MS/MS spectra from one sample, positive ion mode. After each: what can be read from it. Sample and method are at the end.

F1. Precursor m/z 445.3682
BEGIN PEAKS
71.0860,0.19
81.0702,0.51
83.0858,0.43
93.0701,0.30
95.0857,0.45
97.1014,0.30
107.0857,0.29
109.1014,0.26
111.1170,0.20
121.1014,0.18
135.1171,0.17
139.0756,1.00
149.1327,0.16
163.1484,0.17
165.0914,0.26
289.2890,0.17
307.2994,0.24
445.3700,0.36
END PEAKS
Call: The ion is C29H49O3+. Retention 750 s.
Assigned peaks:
- 71.0860 C5H11+
- 81.0702 C6H9+
- 83.0858 C6H11+
- 93.0701 C7H9+
- 95.0857 C7H11+
- 97.1014 C7H13+
- 107.0857 C8H11+
- 109.1014 C8H13+
- 111.1170 C8H15+
- 121.1014 C9H13+
- 135.1171 C10H15+
- 139.0756 C8H11O2+
- 149.1327 C11H17+
- 163.1484 C12H19+
- 165.0914 C10H13O2+
- 289.2890 C21H37+
- 307.2994 C21H39O+
- 445.3700 C29H49O3+ (precursor)

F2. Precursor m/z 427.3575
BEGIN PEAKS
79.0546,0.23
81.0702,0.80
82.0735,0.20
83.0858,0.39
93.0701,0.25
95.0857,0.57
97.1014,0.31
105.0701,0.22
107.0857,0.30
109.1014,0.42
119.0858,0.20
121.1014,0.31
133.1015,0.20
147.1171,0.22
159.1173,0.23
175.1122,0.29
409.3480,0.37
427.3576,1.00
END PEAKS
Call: The ion is C29H47O2+. Retention 752 s.
Ranked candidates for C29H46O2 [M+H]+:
- 6-Hydroxystigmasta-4,22-dien-3-one, CCC(C=CC(C)C1CCC2C3CC(O)C4=CC(=O)CCC4(C)C3CCC12C)C(C)C: 11%
- 7-Oxostigmasterol, CCC(C=CC(C)C1CCC2C3C(=O)C=C4CC(O)CCC4(C)C3CCC12C)C(C)C: 7%
- not listed: 82%
Assigned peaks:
- 79.0546 C6H7+
- 81.0702 C6H9+
- 83.0858 C6H11+
- 93.0701 C7H9+
- 95.0857 C7H11+
- 97.1014 C7H13+
- 105.0701 C8H9+
- 107.0857 C8H11+
- 109.1014 C8H13+
- 119.0858 C9H11+
- 121.1014 C9H13+
- 133.1015 C10H13+
- 147.1171 C11H15+
- 159.1173 C12H15+
- 175.1122 C12H15O+
- 409.3480 C29H45O+ (loss of H2O)
- 427.3576 C29H47O2+ (precursor)

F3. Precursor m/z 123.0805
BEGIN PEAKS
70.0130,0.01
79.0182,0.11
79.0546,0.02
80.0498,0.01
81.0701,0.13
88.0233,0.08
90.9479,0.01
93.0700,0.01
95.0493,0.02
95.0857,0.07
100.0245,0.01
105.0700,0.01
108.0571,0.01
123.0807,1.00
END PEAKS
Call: Ion C8H11O+, likely [M+H]+ of C8H10O; structure open. Retention 758 s.
Ranked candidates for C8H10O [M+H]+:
- 4-Ethylphenol, CCc1ccc(O)cc1: 13%
- 1-Phenylethanol, CC(O)c1ccccc1: 5%
- 2-Methylbenzyl alcohol, Cc1ccccc1CO: 4%
- 2,6-Xylenol, Cc1cccc(C)c1O: 3%
- not listed: 75%
Assigned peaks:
- 79.0182 C5H3O+ (loss of C3H8)
- 79.0546 C6H7+ (loss of C2H4O)
- 81.0701 C6H9+ (loss of C2H2O)
- 93.0700 C7H9+ (loss of CH2O)
- 95.0493 C6H7O+ (loss of C2H4)
- 95.0857 C7H11+ (loss of CO)
- 105.0700 C8H9+ (loss of H2O)
- 123.0807 C8H11O+ (precursor)

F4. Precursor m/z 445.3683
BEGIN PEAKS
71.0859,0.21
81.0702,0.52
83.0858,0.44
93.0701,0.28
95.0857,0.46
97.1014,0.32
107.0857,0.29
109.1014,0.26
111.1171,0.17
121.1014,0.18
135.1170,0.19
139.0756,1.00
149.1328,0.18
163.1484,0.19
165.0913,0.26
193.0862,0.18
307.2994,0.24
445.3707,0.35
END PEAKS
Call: The ion is C29H49O3+. Retention 759 s.
Assigned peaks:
- 71.0859 C5H11+
- 81.0702 C6H9+
- 83.0858 C6H11+
- 93.0701 C7H9+
- 95.0857 C7H11+
- 97.1014 C7H13+
- 107.0857 C8H11+
- 109.1014 C8H13+
- 111.1171 C8H15+
- 121.1014 C9H13+
- 135.1170 C10H15+
- 139.0756 C8H11O2+
- 149.1328 C11H17+
- 163.1484 C12H19+
- 165.0913 C10H13O2+
- 193.0862 C11H13O3+
- 307.2994 C21H39O+
- 445.3707 C29H49O3+ (precursor)

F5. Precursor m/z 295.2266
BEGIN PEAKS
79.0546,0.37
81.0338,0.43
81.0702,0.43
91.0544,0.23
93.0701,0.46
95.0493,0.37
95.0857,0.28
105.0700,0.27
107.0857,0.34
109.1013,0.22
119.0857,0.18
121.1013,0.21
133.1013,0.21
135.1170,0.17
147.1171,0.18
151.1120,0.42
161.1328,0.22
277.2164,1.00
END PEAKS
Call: The ion is C18H31O3+. Retention 760 s.
Assigned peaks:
- 79.0546 C6H7+
- 81.0338 C5H5O+
- 81.0702 C6H9+
- 91.0544 C7H7+
- 93.0701 C7H9+
- 95.0493 C6H7O+
- 95.0857 C7H11+
- 105.0700 C8H9+
- 107.0857 C8H11+
- 109.1013 C8H13+
- 119.0857 C9H11+
- 121.1013 C9H13+
- 133.1013 C10H13+
- 135.1170 C10H15+
- 147.1171 C11H15+
- 151.1120 C10H15O+
- 161.1328 C12H17+
- 277.2164 C18H29O2+ (loss of H2O)

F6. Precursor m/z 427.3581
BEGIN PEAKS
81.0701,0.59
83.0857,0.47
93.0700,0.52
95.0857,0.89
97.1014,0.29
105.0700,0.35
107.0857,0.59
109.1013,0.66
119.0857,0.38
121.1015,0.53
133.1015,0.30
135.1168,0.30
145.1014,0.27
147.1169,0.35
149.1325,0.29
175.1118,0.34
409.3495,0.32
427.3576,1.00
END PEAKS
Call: The ion is C29H47O2+. Retention 762 s.
Assigned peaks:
- 81.0701 C6H9+
- 83.0857 C6H11+
- 93.0700 C7H9+
- 95.0857 C7H11+
- 97.1014 C7H13+
- 105.0700 C8H9+
- 107.0857 C8H11+
- 109.1013 C8H13+
- 119.0857 C9H11+
- 121.1015 C9H13+
- 133.1015 C10H13+
- 135.1168 C10H15+
- 145.1014 C11H13+
- 147.1169 C11H15+
- 149.1325 C11H17+
- 175.1118 C12H15O+
- 427.3576 C29H47O2+ (precursor)

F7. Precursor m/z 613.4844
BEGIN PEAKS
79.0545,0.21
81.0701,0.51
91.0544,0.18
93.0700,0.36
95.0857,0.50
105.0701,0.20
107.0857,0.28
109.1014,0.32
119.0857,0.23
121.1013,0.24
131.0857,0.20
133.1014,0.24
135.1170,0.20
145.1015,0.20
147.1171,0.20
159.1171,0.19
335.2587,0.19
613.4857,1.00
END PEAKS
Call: Ion C39H65O5+, likely [M+H]+ of C39H64O5; structure open. Retention 763 s.
Assigned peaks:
- 79.0545 C6H7+
- 81.0701 C6H9+
- 91.0544 C7H7+
- 93.0700 C7H9+
- 95.0857 C7H11+
- 105.0701 C8H9+
- 107.0857 C8H11+
- 109.1014 C8H13+
- 119.0857 C9H11+
- 121.1013 C9H13+
- 131.0857 C10H11+
- 133.1014 C10H13+
- 135.1170 C10H15+
- 145.1015 C11H13+
- 147.1171 C11H15+
- 159.1171 C12H15+
- 335.2587 C21H35O3+
- 613.4857 C39H65O5+ (precursor)

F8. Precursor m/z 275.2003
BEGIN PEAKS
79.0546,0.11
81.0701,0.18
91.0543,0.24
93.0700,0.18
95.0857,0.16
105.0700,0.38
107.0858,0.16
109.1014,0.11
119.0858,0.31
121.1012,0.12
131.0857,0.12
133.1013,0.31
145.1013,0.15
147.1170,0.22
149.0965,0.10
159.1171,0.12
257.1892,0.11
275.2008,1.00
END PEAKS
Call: The ion is C18H27O2+. Retention 767 s.
Assigned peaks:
- 79.0546 C6H7+
- 81.0701 C6H9+
- 91.0543 C7H7+
- 93.0700 C7H9+
- 95.0857 C7H11+
- 105.0700 C8H9+
- 107.0858 C8H11+
- 109.1014 C8H13+
- 119.0858 C9H11+
- 121.1012 C9H13+
- 131.0857 C10H11+
- 133.1013 C10H13+
- 145.1013 C11H13+
- 147.1170 C11H15+
- 149.0965 C10H13O+
- 159.1171 C12H15+
- 257.1892 C18H25O+ (loss of H2O)
- 275.2008 C18H27O2+ (precursor)

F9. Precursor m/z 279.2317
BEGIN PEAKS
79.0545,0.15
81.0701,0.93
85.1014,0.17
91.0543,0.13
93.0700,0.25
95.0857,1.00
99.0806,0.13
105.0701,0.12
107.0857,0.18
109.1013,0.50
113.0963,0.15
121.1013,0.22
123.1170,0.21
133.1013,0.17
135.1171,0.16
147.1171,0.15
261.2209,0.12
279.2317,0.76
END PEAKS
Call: The ion is C18H31O2+. Retention 769 s.
Assigned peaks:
- 79.0545 C6H7+
- 81.0701 C6H9+
- 85.1014 C6H13+
- 91.0543 C7H7+
- 93.0700 C7H9+
- 95.0857 C7H11+
- 99.0806 C6H11O+
- 105.0701 C8H9+
- 107.0857 C8H11+
- 109.1013 C8H13+
- 113.0963 C7H13O+
- 121.1013 C9H13+
- 123.1170 C9H15+
- 133.1013 C10H13+
- 135.1171 C10H15+
- 147.1171 C11H15+
- 261.2209 C18H29O+ (loss of H2O)
- 279.2317 C18H31O2+ (precursor)

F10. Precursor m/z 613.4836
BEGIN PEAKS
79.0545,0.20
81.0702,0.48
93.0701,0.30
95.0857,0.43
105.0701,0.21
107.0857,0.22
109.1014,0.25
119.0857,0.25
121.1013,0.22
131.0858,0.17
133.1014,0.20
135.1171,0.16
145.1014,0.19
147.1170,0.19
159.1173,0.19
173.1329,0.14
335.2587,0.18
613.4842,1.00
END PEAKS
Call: Ion C39H65O5+, likely [M+H]+ of C39H64O5; structure open. Retention 771 s.
Assigned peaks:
- 79.0545 C6H7+
- 81.0702 C6H9+
- 93.0701 C7H9+
- 95.0857 C7H11+
- 105.0701 C8H9+
- 107.0857 C8H11+
- 109.1014 C8H13+
- 119.0857 C9H11+
- 121.1013 C9H13+
- 131.0858 C10H11+
- 133.1014 C10H13+
- 135.1171 C10H15+
- 145.1014 C11H13+
- 147.1170 C11H15+
- 159.1173 C12H15+
- 173.1329 C13H17+
- 335.2587 C21H35O3+
- 613.4842 C39H65O5+ (precursor)

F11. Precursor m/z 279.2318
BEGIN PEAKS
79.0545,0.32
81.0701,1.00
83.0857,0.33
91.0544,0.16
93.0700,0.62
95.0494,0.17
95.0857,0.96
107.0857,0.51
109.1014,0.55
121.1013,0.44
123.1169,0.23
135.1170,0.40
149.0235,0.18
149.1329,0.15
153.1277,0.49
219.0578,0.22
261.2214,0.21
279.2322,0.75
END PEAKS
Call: The ion is C18H31O2+. Retention 778 s.
Assigned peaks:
- 79.0545 C6H7+
- 81.0701 C6H9+
- 83.0857 C6H11+
- 91.0544 C7H7+
- 93.0700 C7H9+
- 95.0494 C6H7O+
- 95.0857 C7H11+
- 107.0857 C8H11+
- 109.1014 C8H13+
- 121.1013 C9H13+
- 123.1169 C9H15+
- 135.1170 C10H15+
- 149.1329 C11H17+
- 153.1277 C10H17O+
- 261.2214 C18H29O+ (loss of H2O)
- 279.2322 C18H31O2+ (precursor)

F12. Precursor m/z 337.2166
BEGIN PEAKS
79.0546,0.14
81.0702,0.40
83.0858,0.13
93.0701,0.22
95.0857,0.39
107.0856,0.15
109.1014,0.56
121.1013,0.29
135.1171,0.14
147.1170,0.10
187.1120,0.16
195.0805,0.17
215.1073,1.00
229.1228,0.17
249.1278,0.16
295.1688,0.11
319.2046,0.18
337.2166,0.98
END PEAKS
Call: The ion is C23H29O2+. Retention 778 s.
Assigned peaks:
- 79.0546 C6H7+
- 81.0702 C6H9+
- 83.0858 C6H11+
- 93.0701 C7H9+
- 95.0857 C7H11+
- 107.0856 C8H11+
- 109.1014 C8H13+
- 121.1013 C9H13+
- 135.1171 C10H15+
- 147.1170 C11H15+
- 187.1120 C13H15O+
- 195.0805 C14H11O+
- 215.1073 C14H15O2+
- 229.1228 C15H17O2+
- 249.1278 C18H17O+ (loss of C5H12O)
- 295.1688 C20H23O2+ (loss of C3H6)
- 319.2046 C23H27O+ (loss of H2O)
- 337.2166 C23H29O2+ (precursor)

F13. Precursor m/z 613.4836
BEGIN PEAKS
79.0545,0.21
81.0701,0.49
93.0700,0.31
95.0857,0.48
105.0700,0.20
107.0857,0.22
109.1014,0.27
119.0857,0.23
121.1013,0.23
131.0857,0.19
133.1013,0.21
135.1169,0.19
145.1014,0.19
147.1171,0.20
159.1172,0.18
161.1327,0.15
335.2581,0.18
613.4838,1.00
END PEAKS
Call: Ion C39H65O5+, likely [M+H]+ of C39H64O5; structure open. Retention 781 s.
Assigned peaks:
- 79.0545 C6H7+
- 81.0701 C6H9+
- 93.0700 C7H9+
- 95.0857 C7H11+
- 105.0700 C8H9+
- 107.0857 C8H11+
- 109.1014 C8H13+
- 119.0857 C9H11+
- 121.1013 C9H13+
- 131.0857 C10H11+
- 133.1013 C10H13+
- 135.1169 C10H15+
- 145.1014 C11H13+
- 147.1171 C11H15+
- 159.1172 C12H15+
- 161.1327 C12H17+
- 335.2581 C21H35O3+
- 613.4838 C39H65O5+ (precursor)

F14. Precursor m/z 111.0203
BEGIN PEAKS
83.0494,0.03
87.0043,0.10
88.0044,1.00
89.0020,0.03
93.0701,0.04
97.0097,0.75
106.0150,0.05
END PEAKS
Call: Not annotated. Retention 782 s.

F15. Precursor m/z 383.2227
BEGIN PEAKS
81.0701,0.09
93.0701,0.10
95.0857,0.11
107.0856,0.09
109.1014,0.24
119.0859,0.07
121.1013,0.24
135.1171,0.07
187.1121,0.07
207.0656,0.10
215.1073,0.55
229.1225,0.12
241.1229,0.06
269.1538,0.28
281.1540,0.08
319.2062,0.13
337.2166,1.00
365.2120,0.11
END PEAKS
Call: Precursor ion composition C24H31O4+; no structure assigned. Retention 784 s.
Assigned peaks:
- 81.0701 C6H9+
- 93.0701 C7H9+
- 95.0857 C7H11+
- 107.0856 C8H11+
- 109.1014 C8H13+
- 119.0859 C9H11+
- 121.1013 C9H13+
- 135.1171 C10H15+
- 187.1121 C13H15O+
- 207.0656 C11H11O4+
- 215.1073 C14H15O2+
- 229.1225 C15H17O2+
- 241.1229 C16H17O2+
- 269.1538 C18H21O2+
- 281.1540 C19H21O2+
- 319.2062 C23H27O+ (loss of CH2O2 + H2O)
- 337.2166 C23H29O2+ (loss of CH2O2)
- 365.2120 C24H29O3+ (loss of H2O)

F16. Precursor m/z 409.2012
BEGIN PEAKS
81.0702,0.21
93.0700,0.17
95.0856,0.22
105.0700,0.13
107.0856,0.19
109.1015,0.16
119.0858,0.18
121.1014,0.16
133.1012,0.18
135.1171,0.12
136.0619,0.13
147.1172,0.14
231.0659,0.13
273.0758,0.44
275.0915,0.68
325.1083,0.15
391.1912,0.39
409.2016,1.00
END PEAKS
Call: The ion is C25H29O5+. Retention 786 s.
Assigned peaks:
- 81.0702 C6H9+
- 93.0700 C7H9+
- 95.0856 C7H11+
- 105.0700 C8H9+
- 107.0856 C8H11+
- 109.1015 C8H13+
- 119.0858 C9H11+
- 121.1014 C9H13+
- 133.1012 C10H13+
- 135.1171 C10H15+
- 147.1172 C11H15+
- 231.0659 C13H11O4+
- 273.0758 C15H13O5+
- 275.0915 C15H15O5+
- 325.1083 C19H17O5+ (loss of C6H12)
- 391.1912 C25H27O4+ (loss of H2O)
- 409.2016 C25H29O5+ (precursor)

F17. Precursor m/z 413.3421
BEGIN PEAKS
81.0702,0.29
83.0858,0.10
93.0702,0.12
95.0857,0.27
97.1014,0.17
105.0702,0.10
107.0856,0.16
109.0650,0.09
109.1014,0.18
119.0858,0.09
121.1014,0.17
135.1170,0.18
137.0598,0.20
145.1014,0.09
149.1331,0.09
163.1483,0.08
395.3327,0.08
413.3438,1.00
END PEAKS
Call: The ion is C28H45O2+. Class: Steroids and steroid derivatives. Retention 787 s.
Ranked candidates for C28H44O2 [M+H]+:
- 1alpha-hydroxyvitamin D2, C=C1C(=CC=C2CCCC3(C)C2CCC3C(C)C=CC(C)C(C)C)CC(O)CC1O: 11%
- not listed: 89%
Assigned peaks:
- 81.0702 C6H9+
- 83.0858 C6H11+
- 93.0702 C7H9+
- 95.0857 C7H11+
- 97.1014 C7H13+
- 105.0702 C8H9+
- 107.0856 C8H11+
- 109.0650 C7H9O+
- 109.1014 C8H13+
- 119.0858 C9H11+
- 121.1014 C9H13+
- 135.1170 C10H15+
- 137.0598 C8H9O2+
- 145.1014 C11H13+
- 149.1331 C11H17+
- 163.1483 C12H19+
- 395.3327 C28H43O+ (loss of H2O)
- 413.3438 C28H45O2+ (precursor)

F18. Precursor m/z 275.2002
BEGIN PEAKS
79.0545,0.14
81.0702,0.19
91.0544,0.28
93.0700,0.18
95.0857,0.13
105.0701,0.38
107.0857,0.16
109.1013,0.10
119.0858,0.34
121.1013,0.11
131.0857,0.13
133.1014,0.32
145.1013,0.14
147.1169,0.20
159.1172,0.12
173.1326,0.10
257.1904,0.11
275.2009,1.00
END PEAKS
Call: The ion is C18H27O2+. Retention 790 s.
Assigned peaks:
- 79.0545 C6H7+
- 81.0702 C6H9+
- 91.0544 C7H7+
- 93.0700 C7H9+
- 95.0857 C7H11+
- 105.0701 C8H9+
- 107.0857 C8H11+
- 109.1013 C8H13+
- 119.0858 C9H11+
- 121.1013 C9H13+
- 131.0857 C10H11+
- 133.1014 C10H13+
- 145.1013 C11H13+
- 147.1169 C11H15+
- 159.1172 C12H15+
- 173.1326 C13H17+
- 257.1904 C18H25O+ (loss of H2O)
- 275.2009 C18H27O2+ (precursor)

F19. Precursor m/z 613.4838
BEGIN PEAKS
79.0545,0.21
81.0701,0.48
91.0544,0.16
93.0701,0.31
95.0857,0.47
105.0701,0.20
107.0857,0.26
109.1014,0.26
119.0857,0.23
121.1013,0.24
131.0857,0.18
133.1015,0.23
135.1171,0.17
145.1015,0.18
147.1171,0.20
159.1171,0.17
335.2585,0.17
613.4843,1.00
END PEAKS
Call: Ion C39H65O5+, likely [M+H]+ of C39H64O5; structure open. Retention 790 s.
Assigned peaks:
- 79.0545 C6H7+
- 81.0701 C6H9+
- 91.0544 C7H7+
- 93.0701 C7H9+
- 95.0857 C7H11+
- 105.0701 C8H9+
- 107.0857 C8H11+
- 109.1014 C8H13+
- 119.0857 C9H11+
- 121.1013 C9H13+
- 131.0857 C10H11+
- 133.1015 C10H13+
- 135.1171 C10H15+
- 145.1015 C11H13+
- 147.1171 C11H15+
- 159.1171 C12H15+
- 335.2585 C21H35O3+
- 613.4843 C39H65O5+ (precursor)

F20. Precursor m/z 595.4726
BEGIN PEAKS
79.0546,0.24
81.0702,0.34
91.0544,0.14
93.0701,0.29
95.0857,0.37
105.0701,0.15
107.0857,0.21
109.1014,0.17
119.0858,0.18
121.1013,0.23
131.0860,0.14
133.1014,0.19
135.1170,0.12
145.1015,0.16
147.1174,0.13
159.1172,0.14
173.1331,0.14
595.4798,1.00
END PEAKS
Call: Unassigned. Retention 791 s.

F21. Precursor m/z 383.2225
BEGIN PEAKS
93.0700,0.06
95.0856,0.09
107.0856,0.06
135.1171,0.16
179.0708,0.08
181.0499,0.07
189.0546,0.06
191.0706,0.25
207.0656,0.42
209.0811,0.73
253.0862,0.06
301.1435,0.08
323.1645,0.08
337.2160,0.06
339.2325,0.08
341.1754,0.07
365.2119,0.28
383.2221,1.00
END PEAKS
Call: The ion is best explained as C24H31O4+. Retention 792 s.
Assigned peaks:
- 93.0700 C7H9+
- 95.0856 C7H11+
- 107.0856 C8H11+
- 135.1171 C10H15+
- 179.0708 C10H11O3+
- 181.0499 C9H9O4+
- 189.0546 C11H9O3+
- 191.0706 C11H11O3+
- 207.0656 C11H11O4+
- 209.0811 C11H13O4+
- 253.0862 C16H13O3+
- 301.1435 C18H21O4+ (loss of C6H10)
- 323.1645 C21H23O3+ (loss of C3H8O)
- 337.2160 C23H29O2+ (loss of CH2O2)
- 339.2325 C23H31O2+ (loss of CO2)
- 341.1754 C21H25O4+ (loss of C3H6)
- 365.2119 C24H29O3+ (loss of H2O)
- 383.2221 C24H31O4+ (precursor)

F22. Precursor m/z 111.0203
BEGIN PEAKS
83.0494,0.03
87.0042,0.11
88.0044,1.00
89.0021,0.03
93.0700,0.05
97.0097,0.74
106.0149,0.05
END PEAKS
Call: No confident match or formula. Retention 794 s.

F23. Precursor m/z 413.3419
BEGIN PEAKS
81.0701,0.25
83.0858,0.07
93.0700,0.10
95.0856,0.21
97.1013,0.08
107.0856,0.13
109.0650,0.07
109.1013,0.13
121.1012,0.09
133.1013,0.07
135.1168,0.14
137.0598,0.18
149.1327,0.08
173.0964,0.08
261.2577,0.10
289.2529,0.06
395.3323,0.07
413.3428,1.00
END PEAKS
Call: The ion is C28H45O2+. Retention 797 s.
Ranked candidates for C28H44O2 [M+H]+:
- 1alpha-hydroxyvitamin D2, C=C1C(=CC=C2CCCC3(C)C2CCC3C(C)C=CC(C)C(C)C)CC(O)CC1O: 11%
- not listed: 89%
Assigned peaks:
- 81.0701 C6H9+
- 83.0858 C6H11+
- 93.0700 C7H9+
- 95.0856 C7H11+
- 97.1013 C7H13+
- 107.0856 C8H11+
- 109.0650 C7H9O+
- 109.1013 C8H13+
- 121.1012 C9H13+
- 133.1013 C10H13+
- 135.1168 C10H15+
- 137.0598 C8H9O2+
- 149.1327 C11H17+
- 173.0964 C12H13O+
- 261.2577 C19H33+
- 289.2529 C20H33O+
- 395.3323 C28H43O+ (loss of H2O)
- 413.3428 C28H45O2+ (precursor)

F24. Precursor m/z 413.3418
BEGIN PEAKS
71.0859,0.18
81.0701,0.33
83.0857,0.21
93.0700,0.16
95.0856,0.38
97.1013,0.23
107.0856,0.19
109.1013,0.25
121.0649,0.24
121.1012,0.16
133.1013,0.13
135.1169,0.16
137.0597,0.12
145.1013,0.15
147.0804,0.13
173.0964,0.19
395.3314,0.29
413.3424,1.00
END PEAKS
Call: The ion is C28H45O2+. Retention 806 s.
Ranked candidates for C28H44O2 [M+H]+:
- 1alpha-hydroxyvitamin D2, C=C1C(=CC=C2CCCC3(C)C2CCC3C(C)C=CC(C)C(C)C)CC(O)CC1O: 9%
- campest-4-en-3,6-dione, CC(C)C(C)CCC(C)C1CCC2C3CC(=O)C4=CC(=O)CCC4(C)C3CCC12C: 4%
- not listed: 87%
Assigned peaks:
- 71.0859 C5H11+
- 81.0701 C6H9+
- 83.0857 C6H11+
- 93.0700 C7H9+
- 95.0856 C7H11+
- 97.1013 C7H13+
- 107.0856 C8H11+
- 109.1013 C8H13+
- 121.0649 C8H9O+
- 121.1012 C9H13+
- 133.1013 C10H13+
- 135.1169 C10H15+
- 137.0597 C8H9O2+
- 145.1013 C11H13+
- 147.0804 C10H11O+
- 173.0964 C12H13O+
- 395.3314 C28H43O+ (loss of H2O)
- 413.3424 C28H45O2+ (precursor)

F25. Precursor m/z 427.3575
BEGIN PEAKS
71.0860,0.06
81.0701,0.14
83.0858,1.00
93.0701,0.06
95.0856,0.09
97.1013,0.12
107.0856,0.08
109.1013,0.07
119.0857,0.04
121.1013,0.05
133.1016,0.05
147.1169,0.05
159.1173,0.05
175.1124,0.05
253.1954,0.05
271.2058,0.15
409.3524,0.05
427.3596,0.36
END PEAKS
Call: Ion C29H47O2+, likely [M+H]+ of C29H46O2; structure open. Retention 821 s.
Ranked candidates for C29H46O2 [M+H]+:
- 7-Oxostigmasterol, CCC(C=CC(C)C1CCC2C3C(=O)C=C4CC(O)CCC4(C)C3CCC12C)C(C)C: 16%
- 6-Hydroxystigmasta-4,22-dien-3-one, CCC(C=CC(C)C1CCC2C3CC(O)C4=CC(=O)CCC4(C)C3CCC12C)C(C)C: 13%
- CCC(C=CC(C)C1CCC2C3CC(=O)C4CC5OC5CC4(C)C3CCC12C)C(C)C: 10%
- not listed: 61%
Assigned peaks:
- 71.0860 C5H11+
- 81.0701 C6H9+
- 83.0858 C6H11+
- 93.0701 C7H9+
- 95.0856 C7H11+
- 97.1013 C7H13+
- 107.0856 C8H11+
- 109.1013 C8H13+
- 119.0857 C9H11+
- 121.1013 C9H13+
- 133.1016 C10H13+
- 147.1169 C11H15+
- 159.1173 C12H15+
- 175.1124 C12H15O+
- 253.1954 C19H25+
- 271.2058 C19H27O+
- 427.3596 C29H47O2+ (precursor)

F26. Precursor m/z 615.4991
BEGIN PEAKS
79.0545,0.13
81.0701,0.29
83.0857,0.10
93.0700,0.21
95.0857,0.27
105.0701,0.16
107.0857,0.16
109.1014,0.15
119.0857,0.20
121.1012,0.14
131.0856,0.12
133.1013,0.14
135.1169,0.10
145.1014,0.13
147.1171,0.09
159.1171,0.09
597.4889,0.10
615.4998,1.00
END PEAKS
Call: Ion C39H67O5+, likely [M+H]+ of C39H66O5; structure open. Retention 825 s.
Assigned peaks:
- 79.0545 C6H7+
- 81.0701 C6H9+
- 83.0857 C6H11+
- 93.0700 C7H9+
- 95.0857 C7H11+
- 105.0701 C8H9+
- 107.0857 C8H11+
- 109.1014 C8H13+
- 119.0857 C9H11+
- 121.1012 C9H13+
- 131.0856 C10H11+
- 133.1013 C10H13+
- 135.1169 C10H15+
- 145.1014 C11H13+
- 147.1171 C11H15+
- 159.1171 C12H15+
- 597.4889 C39H65O4+ (loss of H2O)
- 615.4998 C39H67O5+ (precursor)

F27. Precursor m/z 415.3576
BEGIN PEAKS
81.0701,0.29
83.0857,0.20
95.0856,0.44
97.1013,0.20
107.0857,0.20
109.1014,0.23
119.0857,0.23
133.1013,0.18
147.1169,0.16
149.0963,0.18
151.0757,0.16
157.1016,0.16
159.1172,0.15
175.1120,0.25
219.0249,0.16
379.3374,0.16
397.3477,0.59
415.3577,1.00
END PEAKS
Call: Ion C28H47O2+, likely [M+H]+ of C28H46O2; structure open. Class: Steroids and steroid derivatives. Retention 825 s.
Ranked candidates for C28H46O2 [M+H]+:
- 7-Ketocampesterol, CC(C)C(C)CCC(C)C1CCC2C3C(=O)C=C4CC(O)CCC4(C)C3CCC12C: 12%
- CC(C)C(C)CCC(C)C1CCC2C3C(C=O)=C4CC(O)CCC4(C)C3CCC12C: 10%
- 5a-Campestan-3,6-dion, CC(C)C(C)CCC(C)C1CCC2C3CC(=O)C4CC(=O)CCC4(C)C3CCC12C: 4%
- CCC(CCCC1CCC2C3C(=O)C=C4CC(O)CCC4(C)C3CCC12C)C(C)C: 4%
- CC(CCCC(C)(C)C)C1CCC2C3C(=O)C=C4CC(O)CCC4(C)C3CCC12C: 3%
- not listed: 67%
Assigned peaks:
- 81.0701 C6H9+
- 83.0857 C6H11+
- 95.0856 C7H11+
- 97.1013 C7H13+
- 107.0857 C8H11+
- 109.1014 C8H13+
- 119.0857 C9H11+
- 133.1013 C10H13+
- 147.1169 C11H15+
- 149.0963 C10H13O+
- 151.0757 C9H11O2+
- 157.1016 C12H13+
- 159.1172 C12H15+
- 175.1120 C12H15O+
- 379.3374 C28H43+ (loss of 2 H2O)
- 397.3477 C28H45O+ (loss of H2O)
- 415.3577 C28H47O2+ (precursor)

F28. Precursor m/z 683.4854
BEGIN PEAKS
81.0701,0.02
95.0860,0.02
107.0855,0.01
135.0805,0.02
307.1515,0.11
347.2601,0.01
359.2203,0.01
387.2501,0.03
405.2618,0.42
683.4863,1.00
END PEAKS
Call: The ion is C40H68NaO7+. This ion alone may not settle the call. Retention 828 s.
Assigned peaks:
- 81.0701 C6H9+
- 95.0860 C7H11+
- 307.1515 C15H24NaO5+
- 387.2501 C22H36NaO4+
- 405.2618 C22H38NaO5+
- 683.4863 C40H68NaO7+ (precursor)

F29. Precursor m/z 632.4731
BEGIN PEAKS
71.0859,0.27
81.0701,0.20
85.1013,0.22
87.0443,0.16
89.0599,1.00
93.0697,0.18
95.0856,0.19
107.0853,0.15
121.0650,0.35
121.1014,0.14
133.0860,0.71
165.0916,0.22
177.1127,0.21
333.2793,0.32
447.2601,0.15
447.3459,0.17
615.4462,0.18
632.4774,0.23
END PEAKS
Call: Ion C34H66NO9+, likely [M+NH4]+ of C34H62O9; structure open. Retention 838 s.
Assigned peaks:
- 71.0859 C5H11+
- 81.0701 C6H9+
- 85.1013 C6H13+
- 87.0443 C4H7O2+
- 93.0697 C7H9+
- 95.0856 C7H11+
- 107.0853 C8H11+
- 121.0650 C8H9O+
- 121.1014 C9H13+
- 165.0916 C10H13O2+
- 333.2793 C22H37O2+
- 447.2601 C22H39O9+
- 615.4462 C34H63O9+ (loss of NH3)
- 632.4774 C34H66NO9+ (precursor)

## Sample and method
Species: Solanum lycopersicum
MS platform: Q Exactive
Sample: method: Scherzo column, positive ESI, Q Exactive; material: Surface; extract: moist swab (50% ethanol)
Data set: Tomato Endophyte Positive Mode
Tags: Tomato, Endophyte
MassIVE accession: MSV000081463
